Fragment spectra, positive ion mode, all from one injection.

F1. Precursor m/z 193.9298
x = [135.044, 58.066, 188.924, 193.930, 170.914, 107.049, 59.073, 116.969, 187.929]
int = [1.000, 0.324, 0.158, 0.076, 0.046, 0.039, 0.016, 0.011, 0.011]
No annotation. tR 1.2 min.

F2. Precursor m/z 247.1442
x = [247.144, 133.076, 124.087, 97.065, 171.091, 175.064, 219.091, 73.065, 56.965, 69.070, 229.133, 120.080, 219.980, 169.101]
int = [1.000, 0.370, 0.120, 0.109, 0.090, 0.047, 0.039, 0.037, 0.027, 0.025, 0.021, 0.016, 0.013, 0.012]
The ion is C14H19N2O2+. (p = 0.97). tR 2.5 min.
Annotated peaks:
- 69.070 C5H9+
- 73.065 C4H9O+
- 97.065 C6H9O+
- 120.080 C8H10N+
- 133.076 C8H9N2+
- 171.091 C11H11N2+
- 229.133 C14H17N2O+
- 247.144 C14H19N2O2+ (precursor)

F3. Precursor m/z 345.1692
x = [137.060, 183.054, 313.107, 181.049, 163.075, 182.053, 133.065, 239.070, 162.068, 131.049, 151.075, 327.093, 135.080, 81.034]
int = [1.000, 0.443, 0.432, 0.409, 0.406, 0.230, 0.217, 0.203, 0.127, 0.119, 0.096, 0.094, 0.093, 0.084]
The ion is C20H25O5+. (p = 1.00). tR 3.4 min.
Annotated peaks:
- 81.034 C5H5O+
- 131.049 C9H7O+
- 133.065 C9H9O+
- 135.080 C9H11O+
- 137.060 C8H9O2+
- 151.075 C9H11O2+
- 162.068 C10H10O2+•
- 163.075 C10H11O2+
- 181.049 C9H9O4+
Structure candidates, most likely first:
- Secoisolariciresinol, COc1cc(CC(CO)C(CO)Cc2ccc(O)c(OC)c2)ccc1O as [M+H-H2O]+ 0.22
- 3,4-Divanillyltetrahydrofuran, COc1cc(CC2COCC2Cc2ccc(O)c(OC)c2)ccc1O as [M+H]+ 0.11
- other 0.67

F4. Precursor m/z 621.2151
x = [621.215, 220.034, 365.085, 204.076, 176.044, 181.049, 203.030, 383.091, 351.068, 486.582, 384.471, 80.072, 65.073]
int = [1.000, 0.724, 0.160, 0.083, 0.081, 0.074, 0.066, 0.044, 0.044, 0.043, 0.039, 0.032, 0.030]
C28H38NaO14+; most likely C28H38O14 as [M+Na]+. No structure assigned. (p = 0.98). tR 3.2 min.
Annotated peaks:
- 176.044 C8H9NaO3+•
- 181.049 C9H9O4+
- 203.030 C9H8NaO4+
- 204.076 C10H13NaO3+•
- 220.034 C9H9NaO5+•
- 351.068 C14H16NaO9+
- 365.085 C15H18NaO9+
- 621.215 C28H38NaO14+ (precursor)

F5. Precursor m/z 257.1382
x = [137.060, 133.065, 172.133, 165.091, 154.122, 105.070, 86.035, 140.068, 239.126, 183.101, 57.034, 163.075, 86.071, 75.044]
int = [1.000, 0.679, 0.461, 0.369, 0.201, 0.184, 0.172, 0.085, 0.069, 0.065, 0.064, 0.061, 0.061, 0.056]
C13H21O5+; most likely C13H20O5 as [M+H]+. No structure assigned. (p = 0.99). tR 2.3 min.
Annotated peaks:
- 57.034 C3H5O+
- 75.044 C3H7O2+
- 105.070 C8H9+
- 133.065 C9H9O+
- 137.060 C8H9O2+
- 163.075 C10H11O2+
- 165.091 C10H13O2+
- 183.101 C10H15O3+
Structure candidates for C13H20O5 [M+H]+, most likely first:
- 2-[4-(3-Hydroxypropyl)-2-methoxyphenoxy]-1,3-propanediol, COc1cc(CCCO)ccc1OC(CO)CO 0.49
- other 0.51

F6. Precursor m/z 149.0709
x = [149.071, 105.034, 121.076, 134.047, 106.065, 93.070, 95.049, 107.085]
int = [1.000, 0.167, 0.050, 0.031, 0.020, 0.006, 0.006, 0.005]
C8H9N2O+; most likely C8H8N2O as [M+H]+. No structure assigned. (p = 0.92). tR 2.8 min.
Annotated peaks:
- 105.034 C7H5O+
- 106.065 C7H8N+
- 121.076 C7H9N2+
- 134.047 C7H6N2O+•
- 149.071 C8H9N2O+ (precursor)
Structure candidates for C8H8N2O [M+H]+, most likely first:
- 5-methyl-1,3-dihydrobenzimidazol-2-one, Cc1ccc2[nH]c(=O)[nH]c2c1 0.28
- 4-methyl-1,3-dihydrobenzimidazol-2-one, Cc1cccc2[nH]c(=O)[nH]c12 0.05
- other 0.67

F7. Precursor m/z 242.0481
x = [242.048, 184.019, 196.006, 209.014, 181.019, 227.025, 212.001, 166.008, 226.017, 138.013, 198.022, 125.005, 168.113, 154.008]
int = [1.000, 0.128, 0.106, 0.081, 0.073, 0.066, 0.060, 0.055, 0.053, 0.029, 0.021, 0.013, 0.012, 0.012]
C10H12NO4S+; most likely C10H11NO4S as [M+H]+. No structure assigned. (p = 0.75). tR 3.2 min.
Annotated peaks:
- 125.005 C6H5OS+
- 138.013 C7H6OS+•
- 166.008 C8H6O2S+•
- 181.019 C8H7NO2S+•
- 184.019 C8H8O3S+•
- 196.006 C8H6NO3S+
- 198.022 C8H8NO3S+
- 209.014 C9H7NO3S+•
- 212.001 C8H6NO4S+
- 226.017 C9H8NO4S+
- 227.025 C9H9NO4S+•
- 242.048 C10H12NO4S+ (precursor)

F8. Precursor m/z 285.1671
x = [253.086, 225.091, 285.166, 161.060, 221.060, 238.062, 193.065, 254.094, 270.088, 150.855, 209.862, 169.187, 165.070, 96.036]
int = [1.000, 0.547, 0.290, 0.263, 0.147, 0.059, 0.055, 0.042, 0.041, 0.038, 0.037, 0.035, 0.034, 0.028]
Unknown. tR 1.8 min.

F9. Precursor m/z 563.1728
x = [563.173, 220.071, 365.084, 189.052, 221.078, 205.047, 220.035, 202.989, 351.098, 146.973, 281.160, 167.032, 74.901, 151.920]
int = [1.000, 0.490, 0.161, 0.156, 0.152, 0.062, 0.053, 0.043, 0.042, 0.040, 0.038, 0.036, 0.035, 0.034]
C25H32NaO13+; most likely C25H32O13 as [M+Na]+. No structure assigned. Class: Tannins. (p = 0.91). tR 3.0 min.
Annotated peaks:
- 167.032 C6H8NaO4+
- 189.052 C9H10NaO3+
- 205.047 C9H10NaO4+
- 220.035 C9H9NaO5+•
- 220.071 C10H13NaO4+•
- 221.078 C10H14NaO4+
- 281.160 C12H25O7+
- 365.084 C15H18NaO9+
- 563.173 C25H32NaO13+ (precursor)

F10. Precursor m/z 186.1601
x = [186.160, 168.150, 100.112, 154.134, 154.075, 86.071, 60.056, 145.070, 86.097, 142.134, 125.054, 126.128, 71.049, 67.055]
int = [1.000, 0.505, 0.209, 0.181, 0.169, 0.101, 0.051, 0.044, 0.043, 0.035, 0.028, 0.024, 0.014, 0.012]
The ion is C9H20N3O+. (p = 0.98). tR 2.9 min.
Annotated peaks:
- 86.071 C3H8N3+
- 86.097 C5H12N+
- 100.112 C6H14N+
- 126.128 C8H16N+
- 142.134 C7H16N3+
- 154.134 C8H16N3+
- 168.150 C9H18N3+
- 186.160 C9H20N3O+ (precursor)

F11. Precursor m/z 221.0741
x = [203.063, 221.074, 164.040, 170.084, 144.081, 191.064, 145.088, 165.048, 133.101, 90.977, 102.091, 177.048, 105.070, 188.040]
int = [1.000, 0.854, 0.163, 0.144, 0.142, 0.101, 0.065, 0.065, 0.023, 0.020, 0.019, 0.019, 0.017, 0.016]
C11H13N2OS+; most likely C11H12N2OS as [M+H]+. No structure assigned. (p = 0.91). tR 2.5 min.
Annotated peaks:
- 144.081 C10H10N+
- 164.040 C8H8N2S+•
- 165.048 C8H9N2S+
- 170.084 C11H10N2+•
- 191.064 C10H11N2S+
- 203.063 C11H11N2S+
- 221.074 C11H13N2OS+ (precursor)

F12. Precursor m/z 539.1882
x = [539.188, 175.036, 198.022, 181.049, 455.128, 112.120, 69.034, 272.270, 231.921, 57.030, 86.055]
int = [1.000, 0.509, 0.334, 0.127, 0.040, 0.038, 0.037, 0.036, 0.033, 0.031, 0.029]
No annotation. tR 2.7 min.

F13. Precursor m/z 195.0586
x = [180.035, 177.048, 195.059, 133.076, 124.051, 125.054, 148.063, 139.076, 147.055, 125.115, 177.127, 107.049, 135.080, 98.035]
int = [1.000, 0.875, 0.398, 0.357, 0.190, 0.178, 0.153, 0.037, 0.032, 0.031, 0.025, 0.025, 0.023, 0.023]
C9H11N2OS+; most likely C9H10N2OS as [M+H]+. No structure assigned. (p = 0.93). tR 3.0 min.
Annotated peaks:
- 133.076 C8H9N2+
- 148.063 C8H8N2O+•
- 177.048 C9H9N2S+
- 180.035 C8H8N2OS+•
- 195.059 C9H11N2OS+ (precursor)

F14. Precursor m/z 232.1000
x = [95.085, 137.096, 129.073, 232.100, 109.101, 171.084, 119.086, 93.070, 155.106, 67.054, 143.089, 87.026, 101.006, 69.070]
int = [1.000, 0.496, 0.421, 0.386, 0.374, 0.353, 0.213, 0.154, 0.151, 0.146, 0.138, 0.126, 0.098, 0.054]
The ion is C10H18NO3S+. (p = 0.99). tR 2.7 min.
Annotated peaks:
- 67.054 C5H7+
- 69.070 C5H9+
- 87.026 C4H7S+
- 93.070 C7H9+
- 95.085 C7H11+
- 101.006 C4H5OS+
- 109.101 C8H13+
- 119.086 C9H11+
- 129.073 C7H13S+
- 137.096 C9H13O+
- 143.089 C8H15S+
- 155.106 C9H15O2+
- 171.084 C9H15OS+
- 232.100 C10H18NO3S+ (precursor)

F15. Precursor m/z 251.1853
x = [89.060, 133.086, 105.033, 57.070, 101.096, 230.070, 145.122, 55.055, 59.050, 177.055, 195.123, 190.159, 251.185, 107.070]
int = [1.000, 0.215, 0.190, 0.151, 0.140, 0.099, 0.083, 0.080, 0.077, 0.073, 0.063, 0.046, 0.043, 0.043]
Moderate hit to Tetraethyleneglycol monobutyl ether, CCCCOCCOCCOCCOCCO; C12H26O5 as [M+H]+. The formula is firmer than the structure. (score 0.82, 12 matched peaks). tR 3.5 min.
Annotated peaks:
- 55.055 C4H7+
- 57.070 C4H9+
- 59.050 C3H7O+
- 89.060 C4H9O2+
- 101.096 C6H13O+
- 107.070 C4H11O3+
- 133.086 C6H13O3+
- 145.122 C8H17O2+
- 195.123 C8H19O5+
- 251.185 C12H27O5+ (precursor)

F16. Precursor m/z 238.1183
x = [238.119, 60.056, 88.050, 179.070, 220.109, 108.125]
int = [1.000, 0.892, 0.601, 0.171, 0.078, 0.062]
C11H16N3O3+; most likely C11H15N3O3 as [M+H]+. No structure assigned. (p = 0.71). tR 0.6 min.
Annotated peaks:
- 179.070 C10H11O3+
- 238.119 C11H16N3O3+ (precursor)

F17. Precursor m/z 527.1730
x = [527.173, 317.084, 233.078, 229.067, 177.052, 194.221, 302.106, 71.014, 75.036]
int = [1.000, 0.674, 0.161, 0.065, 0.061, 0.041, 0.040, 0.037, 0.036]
C22H32NaO13+; most likely C22H32O13 as [M+Na]+. No structure assigned. Class: Organooxygen compounds. (p = 0.96). tR 2.7 min.
Annotated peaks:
- 177.052 C8H10NaO3+
- 229.067 C8H14NaO6+
- 233.078 C11H14NaO4+
- 317.084 C11H18NaO9+
- 527.173 C22H32NaO13+ (precursor)
Structure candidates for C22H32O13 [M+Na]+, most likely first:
- CCC(=O)c1cc(OC)c(OC2OC(COC3OCC(O)(CO)C3O)C(O)C(O)C2O)c(OC)c1 (in silico) 0.15
- COc1cc(C=CCO)cc(OC)c1OC1OC(COC2OCC(O)(CO)C2O)C(O)C(O)C1O 0.04
- CCC(=O)c1cc(OC)c(OC2OC(COC3(O)COCC3(O)CO)C(O)C(O)C2O)c(OC)c1 (in silico) 0.03
- other 0.78

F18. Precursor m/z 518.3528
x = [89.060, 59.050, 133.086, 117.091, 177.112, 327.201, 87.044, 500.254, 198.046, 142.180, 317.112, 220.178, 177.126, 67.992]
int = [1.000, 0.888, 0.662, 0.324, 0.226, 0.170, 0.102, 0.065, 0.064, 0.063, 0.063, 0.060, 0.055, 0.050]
C23H52NO11+; most likely C23H48O11 as [M+NH4]+. No structure assigned. Class: Organooxygen compounds. (p = 0.95). tR 3.4 min.
Annotated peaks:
- 59.050 C3H7O+
- 87.044 C4H7O2+
- 89.060 C4H9O2+
- 117.091 C6H13O2+
- 133.086 C6H13O3+
- 177.112 C8H17O4+
- 327.201 C14H31O8+
Structure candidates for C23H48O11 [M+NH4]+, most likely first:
- CC(CO)OCC(C)OCC(C)OCCOCCOCCOCCOCCOCCOCCO (in silico) 0.16
- other 0.84

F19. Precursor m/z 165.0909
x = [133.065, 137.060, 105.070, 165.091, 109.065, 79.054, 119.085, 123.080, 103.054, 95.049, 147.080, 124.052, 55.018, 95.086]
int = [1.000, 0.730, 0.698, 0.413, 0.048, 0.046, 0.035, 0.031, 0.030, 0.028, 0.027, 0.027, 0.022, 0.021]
Level 2: Isoeugenol | C10H12O2 | [M+H]+ | CC=Cc1ccc(O)c(OC)c1. Belongs to Benzenoids > Phenols. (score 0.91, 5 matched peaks). tR 2.4 min.
Annotated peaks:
- 105.070 C8H9+
- 109.065 C7H9O+
- 133.065 C9H9O+
- 137.060 C8H9O2+
- 165.091 C10H13O2+ (precursor)

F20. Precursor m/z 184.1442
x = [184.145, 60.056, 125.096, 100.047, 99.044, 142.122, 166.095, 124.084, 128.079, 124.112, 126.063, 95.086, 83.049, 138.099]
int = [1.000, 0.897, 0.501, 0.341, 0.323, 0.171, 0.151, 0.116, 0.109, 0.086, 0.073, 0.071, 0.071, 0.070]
The ion is C9H18N3O+. This ion alone may not settle the call. (p = 0.97). tR 1.4 min.
Annotated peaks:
- 83.049 C5H7O+
- 95.086 C7H11+
- 124.112 C8H14N+
- 125.096 C8H13O+
- 142.122 C8H16NO+
- 184.145 C9H18N3O+ (precursor)

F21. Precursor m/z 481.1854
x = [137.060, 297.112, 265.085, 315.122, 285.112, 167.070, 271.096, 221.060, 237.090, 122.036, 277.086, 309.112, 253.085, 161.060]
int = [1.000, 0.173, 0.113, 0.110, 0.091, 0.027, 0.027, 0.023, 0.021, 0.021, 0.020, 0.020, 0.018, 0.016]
Ion formula probably C27H29O8+. (p = 0.86). tR 2.7 min.
Annotated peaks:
- 137.060 C8H9O2+
- 265.085 C17H13O3+
- 285.112 C17H17O4+
- 297.112 C18H17O4+
- 315.122 C18H19O5+

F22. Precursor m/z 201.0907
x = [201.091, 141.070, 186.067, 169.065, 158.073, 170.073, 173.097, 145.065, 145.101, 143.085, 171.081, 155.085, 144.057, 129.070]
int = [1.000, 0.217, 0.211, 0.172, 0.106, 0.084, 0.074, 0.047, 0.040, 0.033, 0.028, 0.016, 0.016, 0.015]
The ion is C13H13O2+. May be an in-source fragment. (p = 1.00). tR 2.8 min.
Annotated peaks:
- 129.070 C10H9+
- 141.070 C11H9+
- 143.085 C11H11+
- 145.065 C10H9O+
- 145.101 C11H13+
- 155.085 C12H11+
- 158.073 C11H10O+•
- 169.065 C12H9O+
- 170.073 C12H10O+•
- 171.081 C12H11O+
- 173.097 C12H13O+
- 186.067 C12H10O2+•
- 201.091 C13H13O2+ (precursor)

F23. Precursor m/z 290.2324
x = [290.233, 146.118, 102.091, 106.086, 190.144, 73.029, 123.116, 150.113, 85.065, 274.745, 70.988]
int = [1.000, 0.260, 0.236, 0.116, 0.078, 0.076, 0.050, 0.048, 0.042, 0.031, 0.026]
The ion is C15H32NO4+. (p = 0.99). tR 0.5 min.
Annotated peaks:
- 73.029 C3H5O2+
- 85.065 C5H9O+
- 102.091 C5H12NO+
- 106.086 C4H12NO2+
- 123.116 C9H15+
- 146.118 C7H16NO2+
- 150.113 C6H16NO3+
- 190.144 C9H20NO3+
- 290.233 C15H32NO4+ (precursor)

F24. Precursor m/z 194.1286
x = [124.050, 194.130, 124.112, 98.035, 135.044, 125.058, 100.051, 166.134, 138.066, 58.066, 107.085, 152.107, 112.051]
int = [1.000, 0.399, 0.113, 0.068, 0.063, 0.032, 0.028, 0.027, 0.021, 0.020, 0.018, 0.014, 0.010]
The ion is C10H16N3O+. (p = 0.97). tR 3.0 min.
Annotated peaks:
- 98.035 C3H4N3O+
- 124.050 C5H6N3O+
- 124.112 C8H14N+
- 194.130 C10H16N3O+ (precursor)

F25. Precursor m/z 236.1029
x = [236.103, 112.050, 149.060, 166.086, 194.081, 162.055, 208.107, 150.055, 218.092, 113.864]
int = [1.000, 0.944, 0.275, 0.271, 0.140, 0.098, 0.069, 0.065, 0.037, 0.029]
C11H14N3O3+; most likely C11H13N3O3 as [M+H]+. No structure assigned. (p = 0.98). tR 1.2 min.
Annotated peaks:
- 112.050 C4H6N3O+
- 149.060 C9H9O2+
- 150.055 C8H8NO2+
- 162.055 C9H8NO2+
- 166.086 C9H12NO2+
- 194.081 C10H12NO3+
- 208.107 C10H14N3O2+
- 236.103 C11H14N3O3+ (precursor)

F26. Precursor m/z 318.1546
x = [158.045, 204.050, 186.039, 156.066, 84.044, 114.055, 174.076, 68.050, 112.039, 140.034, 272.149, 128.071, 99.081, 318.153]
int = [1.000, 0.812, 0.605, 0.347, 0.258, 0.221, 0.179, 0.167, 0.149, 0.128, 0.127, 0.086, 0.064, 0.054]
C14H24NO7+; most likely C14H23NO7 as [M+H]+. No structure assigned. Class: Carboxylic acids and derivatives. (p = 0.98). tR 2.4 min.
Annotated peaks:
- 68.050 C4H6N+
- 84.044 C4H6NO+
- 99.081 C6H11O+
- 112.039 C5H6NO2+
- 114.055 C5H8NO2+
- 128.071 C6H10NO2+
- 140.034 C6H6NO3+
- 156.066 C7H10NO3+
- 158.045 C6H8NO4+
- 174.076 C7H12NO4+
- 186.039 C7H8NO5+
- 204.050 C7H10NO6+
- 272.149 C13H22NO5+
- 318.153 C14H24NO7+ (precursor)

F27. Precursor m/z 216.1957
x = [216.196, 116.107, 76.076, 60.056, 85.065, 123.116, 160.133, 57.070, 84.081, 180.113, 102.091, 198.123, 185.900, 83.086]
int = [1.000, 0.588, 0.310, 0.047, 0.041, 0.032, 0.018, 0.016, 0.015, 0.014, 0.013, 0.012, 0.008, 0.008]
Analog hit: 4-Hydroxy-1-(2-hydroxyethyl)-2,2,6,6-tetramethylpiperidine | CC1(C)CC(O)CC(C)(C)N1CCO | [M+H]+ | delta +14.0157 | +CH2. That gives C12H25NO2 ([M+H]+). Treat the relationship as a lead only. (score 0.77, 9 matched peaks). tR 0.4 min.
Annotated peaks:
- 57.070 C4H9+
- 76.076 C3H10NO+
- 83.086 C6H11+
- 84.081 C5H10N+
- 85.065 C5H9O+
- 102.091 C5H12NO+
- 116.107 C6H14NO+
- 123.116 C9H15+
- 216.196 C12H26NO2+ (precursor)

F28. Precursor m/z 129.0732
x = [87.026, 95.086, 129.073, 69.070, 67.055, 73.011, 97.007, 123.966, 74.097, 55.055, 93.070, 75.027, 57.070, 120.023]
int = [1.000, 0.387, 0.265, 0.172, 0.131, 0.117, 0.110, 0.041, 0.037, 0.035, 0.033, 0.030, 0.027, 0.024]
The ion is C7H13S+. (p = 1.00). tR 1.5 min.
Annotated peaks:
- 67.055 C5H7+
- 69.070 C5H9+
- 73.011 C3H5S+
- 87.026 C4H7S+
- 95.086 C7H11+
- 129.073 C7H13S+ (precursor)

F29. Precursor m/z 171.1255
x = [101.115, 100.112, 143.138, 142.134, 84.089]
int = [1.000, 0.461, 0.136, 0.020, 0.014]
Not annotated. tR 2.5 min.

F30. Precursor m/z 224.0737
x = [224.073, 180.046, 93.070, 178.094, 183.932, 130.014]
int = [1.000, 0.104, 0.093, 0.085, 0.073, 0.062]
Unassigned. tR 1.5 min.

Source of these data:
Source given for the study: environmental samples
Acquired on: Q Exactive
Method: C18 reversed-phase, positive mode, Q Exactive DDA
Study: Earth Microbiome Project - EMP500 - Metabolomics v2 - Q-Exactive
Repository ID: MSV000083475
